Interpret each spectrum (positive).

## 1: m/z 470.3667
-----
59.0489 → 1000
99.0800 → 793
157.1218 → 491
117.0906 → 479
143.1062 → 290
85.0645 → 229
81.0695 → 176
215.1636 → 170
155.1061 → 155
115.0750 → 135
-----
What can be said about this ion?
Ion C23H52NO8+, likely [M+NH4]+ of C23H48O8; structure open. Likely class: Organooxygen compounds. Observed at 16.2 min.
Fragment ions: 59.0489 C3H7O+; 81.0695 C6H9+; 85.0645 C5H9O+; 99.0800 C6H11O+; 115.0750 C6H11O2+; 117.0906 C6H13O2+; 143.1062 C8H15O2+; 155.1061 C9H15O2+; 157.1218 C9H17O2+; 215.1636 C12H23O3+

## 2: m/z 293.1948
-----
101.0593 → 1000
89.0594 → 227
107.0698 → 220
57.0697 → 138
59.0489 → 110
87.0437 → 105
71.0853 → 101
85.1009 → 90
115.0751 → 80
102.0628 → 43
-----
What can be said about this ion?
Ion C14H29O6+, likely [M+H]+ of C14H28O6; structure open. Observed at 16.2 min.
Fragment ions: 57.0697 C4H9+; 59.0489 C3H7O+; 71.0853 C5H11+; 85.1009 C6H13+; 87.0437 C4H7O2+; 89.0594 C4H9O2+; 101.0593 C5H9O2+; 107.0698 C4H11O3+; 115.0751 C6H11O2+

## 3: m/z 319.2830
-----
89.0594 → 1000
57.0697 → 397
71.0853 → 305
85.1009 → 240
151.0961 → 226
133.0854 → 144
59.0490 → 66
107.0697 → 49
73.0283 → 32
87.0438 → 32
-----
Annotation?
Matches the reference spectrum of Triethylene Glycol Monododecyl Ether. Formula C18H38O4, ion [M+H]+, structure CCCCCCCCCCCCOCCOCCOCCO. Branching and double-bond position are not determined by this spectrum. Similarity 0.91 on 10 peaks. Observed at 16.2 min.
Fragment ions: 57.0697 C4H9+; 71.0853 C5H11+; 85.1009 C6H13+; 107.0697 C4H11O3+; 151.0961 C6H15O4+

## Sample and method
Sample origin: Archangium primigenium
Acquired on: Orbitrap Fusion
Method: Orbitrap Fusion
Study: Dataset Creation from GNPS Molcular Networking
